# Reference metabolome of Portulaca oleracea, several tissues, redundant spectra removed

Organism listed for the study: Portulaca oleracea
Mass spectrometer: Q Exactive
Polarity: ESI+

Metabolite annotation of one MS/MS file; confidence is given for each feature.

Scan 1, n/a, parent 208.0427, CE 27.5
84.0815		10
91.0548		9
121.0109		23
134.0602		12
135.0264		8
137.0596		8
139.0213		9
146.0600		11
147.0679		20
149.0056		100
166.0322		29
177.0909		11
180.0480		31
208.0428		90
The ion is C10H10NO2S+.
Peak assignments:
  208.0428: C10H10NO2S+ precursor
  180.0480: C9H10NOS+ (CO lost)
  166.0322: C8H8NOS+ (C2H2O lost)
  149.0056: C8H5OS+ (C2H5NO lost)
  147.0679: C9H9NO+•
  146.0600: C9H8NO+ (CH2OS lost)
  139.0213: C7H7OS+ (C3H3NO lost)
  137.0596: C8H9O2+ (C2HNS lost)
  135.0264: C8H7S+ (C2H3NO2 lost)
  134.0602: C8H8NO+ (C2H2OS lost)
  121.0109: C7H5S+ (C3H5NO2 lost)
  91.0548: C7H7+

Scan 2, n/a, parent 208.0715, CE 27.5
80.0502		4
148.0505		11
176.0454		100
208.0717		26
Likely formula C9H9N3O3 ([M+H]+, ion C9H10N3O3+). Likely class: Benzimidazoles.
Peak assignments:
  208.0717: C9H10N3O3+ precursor
  176.0454: C8H6N3O2+ (CH4O lost)
  148.0505: C7H6N3O+ (C2H4O2 lost)
Ranked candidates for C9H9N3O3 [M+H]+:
  methyl N-(6-hydroxy-1H-benzimidazol-2-yl)carbamate, COC(=O)Nc1nc2ccc(O)cc2[nH]1: 48%
  methyl N-(1-hydroxybenzimidazol-2-yl)carbamate, COC(=O)Nc1nc2ccccc2n1O: 4%
  methyl N-(2-oxo-1,3-dihydrobenzimidazol-5-yl)carbamate, COC(=O)Nc1ccc2[nH]c(=O)[nH]c2c1: 3%
  something else: 45%

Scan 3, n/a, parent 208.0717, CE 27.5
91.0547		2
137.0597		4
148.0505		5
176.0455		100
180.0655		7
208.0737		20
Likely formula C9H9N3O3 ([M+H]+, ion C9H10N3O3+). Likely class: Benzimidazoles.
Peak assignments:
  208.0737: C9H10N3O3+ precursor
  176.0455: C8H6N3O2+ (CH4O lost)
  148.0505: C7H6N3O+ (C2H4O2 lost)
  137.0597: C8H9O2+ (CHN3O lost)
Ranked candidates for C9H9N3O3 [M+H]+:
  methyl N-(6-hydroxy-1H-benzimidazol-2-yl)carbamate, COC(=O)Nc1nc2ccc(O)cc2[nH]1: 48%
  methyl N-(1-hydroxybenzimidazol-2-yl)carbamate, COC(=O)Nc1nc2ccccc2n1O: 4%
  methyl N-(2-oxo-1,3-dihydrobenzimidazol-5-yl)carbamate, COC(=O)Nc1ccc2[nH]c(=O)[nH]c2c1: 3%
  something else: 45%

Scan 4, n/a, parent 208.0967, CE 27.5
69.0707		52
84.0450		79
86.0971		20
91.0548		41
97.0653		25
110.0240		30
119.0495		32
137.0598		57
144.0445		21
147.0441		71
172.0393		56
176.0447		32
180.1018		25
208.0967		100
The ion is C11H14NO3+.
Peak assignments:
  208.0967: C11H14NO3+ precursor
  180.1018: C10H14NO2+ (CO lost)
  147.0441: C9H7O2+ (C2H7NO lost)
  144.0445: C9H6NO+ (C2H8O2 lost)
  137.0598: C8H9O2+ (C3H5NO lost)
  119.0495: C8H7O+ (C3H7NO2 lost)
  110.0240: C5H4NO2+ (C6H10O lost)
  97.0653: C6H9O+
  91.0548: C7H7+
  84.0450: C4H6NO+
  69.0707: C5H9+

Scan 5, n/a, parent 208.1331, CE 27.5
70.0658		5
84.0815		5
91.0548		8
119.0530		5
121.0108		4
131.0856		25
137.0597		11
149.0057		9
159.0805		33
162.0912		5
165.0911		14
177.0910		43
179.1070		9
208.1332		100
The ion is C12H18NO2+.
Peak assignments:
  208.1332: C12H18NO2+ precursor
  179.1070: C11H15O2+ (CH3N lost)
  177.0910: C11H13O2+ (CH5N lost)
  165.0911: C10H13O2+ (C2H5N lost)
  162.0912: C10H12NO+ (C2H6O lost)
  159.0805: C11H11O+ (CH7NO lost)
  137.0597: C8H9O2+ (C4H9N lost)
  131.0856: C10H11+ (C2H7NO2 lost)
  91.0548: C7H7+
  84.0815: C5H10N+
  70.0658: C4H8N+

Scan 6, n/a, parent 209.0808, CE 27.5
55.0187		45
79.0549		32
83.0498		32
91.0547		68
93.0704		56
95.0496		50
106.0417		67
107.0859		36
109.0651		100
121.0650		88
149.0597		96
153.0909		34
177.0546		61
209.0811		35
The ion is C11H13O4+.
Peak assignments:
  209.0811: C11H13O4+ precursor
  177.0546: C10H9O3+ (CH4O lost)
  153.0909: C9H13O2+ (C2O2 lost)
  149.0597: C9H9O2+ (C2H4O2 lost)
  121.0650: C8H9O+ (C3H4O3 lost)
  109.0651: C7H9O+
  107.0859: C8H11+
  106.0417: C7H6O+•
  95.0496: C6H7O+
  93.0704: C7H9+
  91.0547: C7H7+
  83.0498: C5H7O+
  79.0549: C6H7+
  55.0187: C3H3O+

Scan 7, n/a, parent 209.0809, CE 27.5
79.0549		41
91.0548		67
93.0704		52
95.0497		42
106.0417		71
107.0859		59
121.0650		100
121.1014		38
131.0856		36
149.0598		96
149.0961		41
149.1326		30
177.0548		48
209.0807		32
The ion is C11H13O4+.
Peak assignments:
  209.0807: C11H13O4+ precursor
  177.0548: C10H9O3+ (CH4O lost)
  149.0598: C9H9O2+ (C2H4O2 lost)
  131.0856: C10H11+ (CH2O4 lost)
  121.1014: C9H13+ (C2O4 lost)
  121.0650: C8H9O+ (C3H4O3 lost)
  107.0859: C8H11+
  106.0417: C7H6O+•
  95.0497: C6H7O+
  93.0704: C7H9+
  91.0548: C7H7+
  79.0549: C6H7+

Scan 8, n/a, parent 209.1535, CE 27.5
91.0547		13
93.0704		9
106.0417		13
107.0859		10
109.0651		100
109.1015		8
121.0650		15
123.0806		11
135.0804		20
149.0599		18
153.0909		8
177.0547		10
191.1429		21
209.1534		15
The ion is C13H21O2+.
Peak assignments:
  209.1534: C13H21O2+ precursor
  191.1429: C13H19O+ (H2O lost)
  153.0909: C9H13O2+ (C4H8 lost)
  135.0804: C9H11O+ (C4H10O lost)
  123.0806: C8H11O+ (C5H10O lost)
  121.0650: C8H9O+ (C5H12O lost)
  109.1015: C8H13+
  109.0651: C7H9O+
  107.0859: C8H11+
  106.0417: C7H6O+•
  93.0704: C7H9+
  91.0547: C7H7+

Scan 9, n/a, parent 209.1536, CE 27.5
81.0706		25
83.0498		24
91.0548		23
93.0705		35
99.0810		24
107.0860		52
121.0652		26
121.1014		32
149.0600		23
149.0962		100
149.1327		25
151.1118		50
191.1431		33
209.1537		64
The ion is C13H21O2+.
Peak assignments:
  209.1537: C13H21O2+ precursor
  191.1431: C13H19O+ (H2O lost)
  151.1118: C10H15O+ (C3H6O lost)
  149.1327: C11H17+ (C2H4O2 lost)
  149.0962: C10H13O+ (C3H8O lost)
  121.1014: C9H13+ (C4H8O2 lost)
  121.0652: C8H9O+ (C5H12O lost)
  107.0860: C8H11+
  99.0810: C6H11O+
  93.0705: C7H9+
  91.0548: C7H7+
  83.0498: C5H7O+
  81.0706: C6H9+

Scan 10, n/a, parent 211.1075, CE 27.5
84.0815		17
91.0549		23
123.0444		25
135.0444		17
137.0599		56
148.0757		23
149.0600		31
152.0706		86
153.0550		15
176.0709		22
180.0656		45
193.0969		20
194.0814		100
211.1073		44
Likely formula C10H14N2O3 ([M+H]+, ion C10H15N2O3+).
Peak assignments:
  211.1073: C10H15N2O3+ precursor
  194.0814: C10H12NO3+ (NH3 lost)
  193.0969: C10H13N2O2+ (H2O lost)
  180.0656: C9H10NO3+ (CH5N lost)
  176.0709: C10H10NO2+ (H2O + NH3 lost)
  153.0550: C8H9O3+ (C2H6N2 lost)
  152.0706: C8H10NO2+ (C2H5NO lost)
  149.0600: C9H9O2+ (CH6N2O lost)
  148.0757: C9H10NO+ (CH5NO2 lost)
  137.0599: C8H9O2+ (C2H6N2O lost)
  135.0444: C8H7O2+ (C2H8N2O lost)
  123.0444: C7H7O2+ (C3H8N2O lost)
  91.0549: C7H7+
  84.0815: C5H10N+
Ranked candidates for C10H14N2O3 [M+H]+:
  3-(3,4-dihydroxyphenyl)-2-(methylamino)propanamide, CNC(Cc1ccc(O)c(O)c1)C(N)=O: 6%
  2-amino-3-(3,4-dihydroxyphenyl)-N-methylpropanamide, CNC(=O)C(N)Cc1ccc(O)c(O)c1: 5%
  2-amino-N-[2-(3,4-dihydroxyphenyl)ethyl]acetamide, NCC(=O)NCCc1ccc(O)c(O)c1: 5%
  something else: 84%

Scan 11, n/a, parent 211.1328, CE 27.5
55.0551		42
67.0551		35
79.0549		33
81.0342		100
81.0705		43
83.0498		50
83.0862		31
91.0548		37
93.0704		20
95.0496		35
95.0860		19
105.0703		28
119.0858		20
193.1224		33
The ion is C12H19O3+.
Peak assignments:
  193.1224: C12H17O2+ (H2O lost)
  119.0858: C9H11+ (C3H8O3 lost)
  105.0703: C8H9+
  95.0860: C7H11+
  95.0496: C6H7O+
  93.0704: C7H9+
  91.0548: C7H7+
  83.0862: C6H11+
  83.0498: C5H7O+
  81.0705: C6H9+
  81.0342: C5H5O+
  79.0549: C6H7+
  67.0551: C5H7+
  55.0551: C4H7+
Ranked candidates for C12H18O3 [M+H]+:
  2-furan-octanoic acid, O=C(O)CCCCCCCc1ccco1: 47%
  something else: 53%

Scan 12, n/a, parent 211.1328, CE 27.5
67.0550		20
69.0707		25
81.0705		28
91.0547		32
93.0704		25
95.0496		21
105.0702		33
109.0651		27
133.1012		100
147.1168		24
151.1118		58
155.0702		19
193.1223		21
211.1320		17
[M+H]+, C12H18O3, CCC=CCC1C(=O)CCC1CC(=O)O, Jasmonic acid [level 2]. (Fatty Acyls).
Peak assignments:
  211.1320: C12H19O3+ precursor
  193.1223: C12H17O2+ (H2O lost)
  155.0702: C8H11O3+ from *CC1C(=O)CCC1CC(=O)O
  151.1118: C10H15O+ from *C1CCC(=O)C1CC=CCC
  147.1168: C11H15+ (CH2O2 + H2O lost)
  133.1012: C10H13+ (C2H6O3 lost)
  109.0651: C7H9O+
  105.0702: C8H9+
  95.0496: C6H7O+
  93.0704: C7H9+
  91.0547: C7H7+
  81.0705: C6H9+
  69.0707: C5H9+ from *CC=CCC
  67.0550: C5H7+
